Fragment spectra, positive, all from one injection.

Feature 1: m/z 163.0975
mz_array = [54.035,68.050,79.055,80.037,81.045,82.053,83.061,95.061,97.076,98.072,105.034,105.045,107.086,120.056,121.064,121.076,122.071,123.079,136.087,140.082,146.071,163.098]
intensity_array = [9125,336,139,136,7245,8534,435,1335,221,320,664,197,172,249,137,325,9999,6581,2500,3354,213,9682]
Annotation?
Ion formula C8H11N4+; adduct and structure open. Estimated probability 1.00. Elutes at 234 s.
Peaks: 54.035 C3H4N+; 81.045 C4H5N2+; 83.061 C4H7N2+; 95.061 C5H7N2+; 122.071 C6H8N3+; 123.079 C6H9N3+•; 136.087 C7H10N3+; 163.098 C8H11N4+ (precursor)

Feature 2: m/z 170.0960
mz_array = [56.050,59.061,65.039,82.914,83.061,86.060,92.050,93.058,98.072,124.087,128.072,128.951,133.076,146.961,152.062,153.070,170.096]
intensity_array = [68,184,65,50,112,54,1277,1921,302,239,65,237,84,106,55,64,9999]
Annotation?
Ion formula C12H12N+; adduct and structure open. Estimated probability 1.00. Elutes at 236 s.
Peaks: 92.050 C6H6N+; 93.058 C6H7N+•; 170.096 C12H12N+ (precursor)

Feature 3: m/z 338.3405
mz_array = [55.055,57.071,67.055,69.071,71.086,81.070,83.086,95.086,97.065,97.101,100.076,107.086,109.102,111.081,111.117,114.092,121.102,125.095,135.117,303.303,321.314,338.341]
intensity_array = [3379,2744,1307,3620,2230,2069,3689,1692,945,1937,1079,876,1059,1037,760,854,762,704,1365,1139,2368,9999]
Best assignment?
Lipid FA 22:1 amide (C22H43NO, [M+H]+), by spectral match. (fatty acid amide). Elutes at 236 s.
Peaks: 55.055 C4H7+; 57.071 C4H9+; 67.055 C5H7+; 69.071 C5H9+; 71.086 C5H11+; 81.070 C6H9+; 83.086 C6H11+; 95.086 C7H11+; 97.065 C6H9O+; 97.101 C7H13+; 100.076 C5H10NO+; 107.086 C8H11+; 109.102 C8H13+; 111.081 C7H11O+; 111.117 C8H15+; 114.092 C6H12NO+; 121.102 C9H13+; 135.117 C10H15+; 338.341 C22H44NO+ (precursor)

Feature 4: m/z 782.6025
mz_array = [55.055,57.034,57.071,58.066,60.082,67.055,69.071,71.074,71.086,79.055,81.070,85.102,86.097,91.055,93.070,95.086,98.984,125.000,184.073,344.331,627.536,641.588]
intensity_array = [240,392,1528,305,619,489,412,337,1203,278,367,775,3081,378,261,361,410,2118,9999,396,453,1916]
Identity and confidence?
Ion formula probably C45H85NO7P+. Another ion of the same compound would help confirm this. Estimated probability 0.72. Elutes at 236 s.
Peaks: 57.071 C4H9+; 60.082 C3H10N+; 67.055 C5H7+; 69.071 C5H9+; 71.086 C5H11+; 85.102 C6H13+; 86.097 C5H12N+; 98.984 H4O4P+; 125.000 C2H6O4P+; 184.073 C5H15NO4P+; 627.536 C41H71O4+; 641.588 C43H77O3+

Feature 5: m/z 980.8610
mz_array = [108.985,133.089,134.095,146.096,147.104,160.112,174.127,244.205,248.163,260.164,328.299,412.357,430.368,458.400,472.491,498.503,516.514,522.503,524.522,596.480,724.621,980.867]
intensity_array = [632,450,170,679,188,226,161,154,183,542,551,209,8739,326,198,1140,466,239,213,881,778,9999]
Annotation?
No annotation. Elutes at 236 s.

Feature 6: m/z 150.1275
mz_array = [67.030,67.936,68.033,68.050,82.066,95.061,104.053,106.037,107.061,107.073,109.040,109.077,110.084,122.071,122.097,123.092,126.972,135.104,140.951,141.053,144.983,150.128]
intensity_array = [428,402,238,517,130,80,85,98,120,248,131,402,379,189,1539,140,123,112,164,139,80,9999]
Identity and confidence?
Ion formula C10H16N+; adduct and structure open. Estimated probability 1.00. Elutes at 237 s.
Peaks: 68.050 C4H6N+; 82.066 C5H8N+; 107.073 C7H9N+•; 122.097 C8H12N+; 150.128 C10H16N+ (precursor)

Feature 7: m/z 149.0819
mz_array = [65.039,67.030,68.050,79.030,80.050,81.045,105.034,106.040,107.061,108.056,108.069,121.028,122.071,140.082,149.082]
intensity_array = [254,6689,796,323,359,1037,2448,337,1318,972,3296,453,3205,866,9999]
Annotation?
Ion formula C7H9N4+; adduct and structure open. Estimated probability 1.00. Elutes at 239 s.
Peaks: 67.030 C3H3N2+; 68.050 C4H6N+; 79.030 C4H3N2+; 80.050 C5H6N+; 81.045 C4H5N2+; 107.061 C6H7N2+; 108.056 C5H6N3+; 108.069 C6H8N2+•; 122.071 C6H8N3+; 149.082 C7H9N4+ (precursor)

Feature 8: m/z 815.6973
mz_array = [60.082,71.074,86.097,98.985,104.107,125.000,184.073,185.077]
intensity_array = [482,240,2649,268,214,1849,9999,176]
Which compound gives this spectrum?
Fragments are those of a sphingomyelin. Mass fits SM 42:1;O2, C47H95N2O6P, as [M+H]+. Elutes at 240 s.
Peaks: 60.082 C3H10N+; 86.097 C5H12N+; 125.000 C2H6O4P+; 184.073 C5H15NO4P+

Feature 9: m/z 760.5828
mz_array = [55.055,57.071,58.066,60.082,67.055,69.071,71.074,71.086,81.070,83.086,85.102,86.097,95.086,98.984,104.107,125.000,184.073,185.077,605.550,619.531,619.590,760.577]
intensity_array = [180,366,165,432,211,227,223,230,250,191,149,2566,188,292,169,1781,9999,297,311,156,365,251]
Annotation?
Lipid: PC 34:1 (C42H82NO8P, [M+H]+). Sum composition; the individual chains are not resolved. Elutes at 240 s.
Peaks: 60.082 C3H10N+; 86.097 C5H12N+; 125.000 C2H6O4P+; 184.073 C5H15NO4P+

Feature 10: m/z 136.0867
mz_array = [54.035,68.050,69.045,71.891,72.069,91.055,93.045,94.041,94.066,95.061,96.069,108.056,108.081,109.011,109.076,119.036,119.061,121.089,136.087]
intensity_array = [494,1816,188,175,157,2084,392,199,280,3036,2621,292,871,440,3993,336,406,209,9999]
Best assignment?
Ion formula C7H10N3+; adduct and structure open. Estimated probability 1.00. Elutes at 241 s.
Peaks: 54.035 C3H4N+; 68.050 C4H6N+; 69.045 C3H5N2+; 93.045 C5H5N2+; 94.041 C4H4N3+; 94.066 C6H8N+; 95.061 C5H7N2+; 108.056 C5H6N3+; 109.076 C6H9N2+; 119.061 C7H7N2+; 136.087 C7H10N3+ (precursor)

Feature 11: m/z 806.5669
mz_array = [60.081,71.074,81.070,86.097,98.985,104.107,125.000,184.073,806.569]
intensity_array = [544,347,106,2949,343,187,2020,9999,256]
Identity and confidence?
phosphatidylcholine; PC 38:6; C46H80NO8P; [M+H]+. Sum composition; the individual chains are not resolved. Elutes at 242 s.
Peaks: 60.081 C3H10N+; 86.097 C5H12N+; 125.000 C2H6O4P+; 184.073 C5H15NO4P+; 806.569 C46H81NO8P+ (precursor)

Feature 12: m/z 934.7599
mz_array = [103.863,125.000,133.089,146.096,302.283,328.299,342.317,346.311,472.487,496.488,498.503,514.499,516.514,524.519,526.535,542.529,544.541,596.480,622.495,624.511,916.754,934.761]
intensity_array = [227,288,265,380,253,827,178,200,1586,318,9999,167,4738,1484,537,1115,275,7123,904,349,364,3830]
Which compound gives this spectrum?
No confident match or formula. Elutes at 242 s.

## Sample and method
Acquired on: Q Exactive Plus
Study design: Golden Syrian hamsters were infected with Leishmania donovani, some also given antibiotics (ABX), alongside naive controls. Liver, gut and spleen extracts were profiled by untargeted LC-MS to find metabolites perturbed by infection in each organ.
Run details: run type: pooled QC; method: C8 column, positive mode, Q Exactive Plus
Title: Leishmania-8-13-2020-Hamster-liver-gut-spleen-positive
